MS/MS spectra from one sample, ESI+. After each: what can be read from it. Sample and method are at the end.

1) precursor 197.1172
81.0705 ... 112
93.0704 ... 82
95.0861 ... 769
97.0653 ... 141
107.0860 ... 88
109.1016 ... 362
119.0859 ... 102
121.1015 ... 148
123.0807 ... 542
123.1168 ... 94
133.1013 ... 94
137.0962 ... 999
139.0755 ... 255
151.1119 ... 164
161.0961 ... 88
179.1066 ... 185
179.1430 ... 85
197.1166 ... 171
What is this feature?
Ion formula C11H17O3+; adduct and structure open. (p = 1.00). Retention time: 7.2 min.
Peaks:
- 197.1166 = C11H17O3+ precursor
- 179.1066 = C11H15O2+ loss of H2O
- 161.0961 = C11H13O+ loss of 2 H2O
- 151.1119 = C10H15O+ loss of CH2O2
- 139.0755 = C8H11O2+ loss of C3H6O
- 133.1013 = C10H13+ loss of CH2O2 + H2O
- 123.1168 = C9H15+ loss of C2H2O3
- 119.0859 = C9H11+ loss of C2H6O3
- 109.1016 = C8H13+ loss of C3H4O3
- 107.0860 = C8H11+ loss of C3H6O3
- 97.0653 = C6H9O+
- 95.0861 = C7H11+
- 93.0704 = C7H9+
- 81.0705 = C6H9+

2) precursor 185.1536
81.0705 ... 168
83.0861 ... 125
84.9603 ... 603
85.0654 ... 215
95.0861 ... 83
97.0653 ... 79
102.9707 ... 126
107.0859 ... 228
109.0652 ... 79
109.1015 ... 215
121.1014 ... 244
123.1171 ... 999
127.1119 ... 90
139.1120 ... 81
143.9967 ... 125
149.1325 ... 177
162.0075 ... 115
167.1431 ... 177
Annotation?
Likely formula C11H20O2 ([M+H]+, ion C11H21O2+). (p = 0.96). Retention time: 7.2 min.
Peaks:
- 167.1431 = C11H19O+ loss of H2O
- 149.1325 = C11H17+ loss of 2 H2O
- 139.1120 = C9H15O+ loss of C2H6O
- 127.1119 = C8H15O+ loss of C3H6O
- 123.1171 = C9H15+ loss of C2H6O2
- 109.1015 = C8H13+ loss of C3H8O2
- 107.0859 = C8H11+ loss of C3H10O2
- 97.0653 = C6H9O+ loss of C5H12O
- 95.0861 = C7H11+ loss of C4H10O2
- 85.0654 = C5H9O+
- 83.0861 = C6H11+
- 81.0705 = C6H9+
Ranked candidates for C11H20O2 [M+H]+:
- delta-Undecalactone, CCCCCCC1CCCC(=O)O1: 6%
- 1-(2-hydroxy-2,6,6-trimethylcyclohexyl)ethanone, CC(=O)C1C(C)(C)CCCC1(C)O: 5%
- none of these: 89%

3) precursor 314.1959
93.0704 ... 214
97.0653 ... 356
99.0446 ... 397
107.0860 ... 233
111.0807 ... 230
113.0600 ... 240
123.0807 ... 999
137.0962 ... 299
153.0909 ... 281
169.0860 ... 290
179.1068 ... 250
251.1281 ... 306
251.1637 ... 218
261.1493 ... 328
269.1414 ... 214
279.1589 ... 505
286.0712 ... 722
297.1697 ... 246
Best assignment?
Likely formula C16H24O5 ([M+NH4]+, ion C16H28NO5+). (p = 0.95). Retention time: 7.2 min.
Peaks:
- 297.1697 = C16H25O5+ loss of NH3
- 279.1589 = C16H23O4+ loss of H2O + NH3
- 261.1493 = C16H21O3+ loss of 2 H2O + NH3
- 251.1637 = C15H23O3+ loss of CH5NO2
- 251.1281 = C14H19O4+ loss of C2H9NO
- 179.1068 = C11H15O2+
- 169.0860 = C9H13O3+
- 153.0909 = C9H13O2+
- 113.0600 = C6H9O2+
- 111.0807 = C7H11O+
- 107.0860 = C8H11+
- 99.0446 = C5H7O2+
- 97.0653 = C6H9O+
- 93.0704 = C7H9+

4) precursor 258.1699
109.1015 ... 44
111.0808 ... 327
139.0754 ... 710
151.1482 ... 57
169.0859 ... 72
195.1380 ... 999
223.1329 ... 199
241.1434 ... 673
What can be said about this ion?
Ion formula C13H24NO4+; adduct and structure open. (p = 1.00). Retention time: 7.2 min.
Peaks:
- 241.1434 = C13H21O4+ loss of NH3
- 223.1329 = C13H19O3+ loss of H2O + NH3
- 195.1380 = C12H19O2+ loss of CH5NO2
- 169.0859 = C9H13O3+ loss of C4H11NO
- 151.1482 = C11H19+
- 139.0754 = C8H11O2+
- 111.0808 = C7H11O+
- 109.1015 = C8H13+

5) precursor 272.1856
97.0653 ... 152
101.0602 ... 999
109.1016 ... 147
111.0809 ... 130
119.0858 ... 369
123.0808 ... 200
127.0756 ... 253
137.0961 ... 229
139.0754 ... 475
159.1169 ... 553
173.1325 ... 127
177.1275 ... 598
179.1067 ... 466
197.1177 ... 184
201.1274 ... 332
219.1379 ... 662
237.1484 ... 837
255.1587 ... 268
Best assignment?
Ion formula C14H26NO4+; adduct and structure open. (p = 1.00). Retention time: 7.3 min.
Peaks:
- 255.1587 = C14H23O4+ loss of NH3
- 237.1484 = C14H21O3+ loss of H2O + NH3
- 219.1379 = C14H19O2+ loss of 2 H2O + NH3
- 201.1274 = C14H17O+ loss of H9NO3
- 197.1177 = C11H17O3+ loss of C3H9NO
- 179.1067 = C11H15O2+ loss of C3H11NO2
- 177.1275 = C12H17O+ loss of C2H9NO3
- 173.1325 = C13H17+ loss of CH9NO4
- 159.1169 = C12H15+
- 139.0754 = C8H11O2+
- 127.0756 = C7H11O2+
- 119.0858 = C9H11+
- 111.0809 = C7H11O+
- 109.1016 = C8H13+
- 101.0602 = C5H9O2+
- 97.0653 = C6H9O+

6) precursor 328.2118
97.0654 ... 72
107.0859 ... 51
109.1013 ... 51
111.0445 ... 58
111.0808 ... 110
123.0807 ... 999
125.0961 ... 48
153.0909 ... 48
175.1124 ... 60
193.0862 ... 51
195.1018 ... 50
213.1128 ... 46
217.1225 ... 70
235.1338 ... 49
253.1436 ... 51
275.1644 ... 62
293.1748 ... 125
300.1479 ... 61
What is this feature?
Likely formula C17H26O5 ([M+NH4]+, ion C17H30NO5+). (p = 0.96). Retention time: 7.3 min.
Peaks:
- 293.1748 = C17H25O4+ loss of H2O + NH3
- 275.1644 = C17H23O3+ loss of 2 H2O + NH3
- 253.1436 = C14H21O4+ loss of C3H9NO
- 235.1338 = C14H19O3+ loss of C3H11NO2
- 217.1225 = C14H17O2+
- 213.1128 = C11H17O4+
- 195.1018 = C11H15O3+
- 175.1124 = C12H15O+
- 153.0909 = C9H13O2+
- 125.0961 = C8H13O+
- 111.0808 = C7H11O+
- 111.0445 = C6H7O2+
- 109.1013 = C8H13+
- 107.0859 = C8H11+
- 97.0654 = C6H9O+

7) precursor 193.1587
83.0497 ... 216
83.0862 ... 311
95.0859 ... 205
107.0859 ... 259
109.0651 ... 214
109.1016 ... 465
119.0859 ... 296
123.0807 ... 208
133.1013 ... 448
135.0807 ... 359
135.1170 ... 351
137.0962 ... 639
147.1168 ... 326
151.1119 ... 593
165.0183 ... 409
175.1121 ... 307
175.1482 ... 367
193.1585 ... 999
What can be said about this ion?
Ion formula C13H21O+; adduct and structure open. (p = 1.00). Retention time: 7.3 min.
Peaks:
- 193.1585 = C13H21O+ precursor
- 175.1482 = C13H19+ loss of H2O
- 151.1119 = C10H15O+ loss of C3H6
- 147.1168 = C11H15+ loss of C2H6O
- 135.1170 = C10H15+ loss of C3H6O
- 135.0807 = C9H11O+ loss of C4H10
- 133.1013 = C10H13+ loss of C3H8O
- 119.0859 = C9H11+ loss of C4H10O
- 109.1016 = C8H13+ loss of C5H8O
- 109.0651 = C7H9O+ loss of C6H12
- 107.0859 = C8H11+ loss of C5H10O
- 95.0859 = C7H11+ loss of C6H10O
- 83.0862 = C6H11+
- 83.0497 = C5H7O+
Ranked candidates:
- Ionone, CC(=O)C=CC1C(C)=CCCC1(C)C as [M+H]+: 15%
- 2-(3-hydroxy-3-methylbutyl)-4,4-dimethylcyclohex-2-en-1-one, CC(C)(O)CCC1=CC(C)(C)CCC1=O as [M+H-H2O]+: 4%
- 2-butyl-4,4-dimethyl-6-methylidenecyclohex-2-en-1-one, C=C1CC(C)(C)C=C(CCCC)C1=O as [M+H]+: 3%
- none of these: 78%

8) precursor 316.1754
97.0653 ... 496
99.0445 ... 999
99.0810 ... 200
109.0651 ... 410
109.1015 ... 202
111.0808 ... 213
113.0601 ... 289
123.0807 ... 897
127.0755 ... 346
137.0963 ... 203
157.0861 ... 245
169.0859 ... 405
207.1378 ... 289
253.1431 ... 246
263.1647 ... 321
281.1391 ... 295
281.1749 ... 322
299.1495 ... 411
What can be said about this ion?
Likely formula C15H22O6 ([M+NH4]+, ion C15H26NO6+). (p = 0.99). Retention time: 7.3 min.
Peaks:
- 299.1495 = C15H23O6+ loss of NH3
- 281.1391 = C15H21O5+ loss of H2O + NH3
- 253.1431 = C14H21O4+ loss of CH5NO2
- 207.1378 = C13H19O2+
- 169.0859 = C9H13O3+
- 157.0861 = C8H13O3+
- 127.0755 = C7H11O2+
- 113.0601 = C6H9O2+
- 111.0808 = C7H11O+
- 109.1015 = C8H13+
- 109.0651 = C7H9O+
- 99.0810 = C6H11O+
- 99.0445 = C5H7O2+
- 97.0653 = C6H9O+

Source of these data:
Mass spectrometer: Q Exactive
Sample metadata: method: IODA acquisition, positive mode; run type: blank
Data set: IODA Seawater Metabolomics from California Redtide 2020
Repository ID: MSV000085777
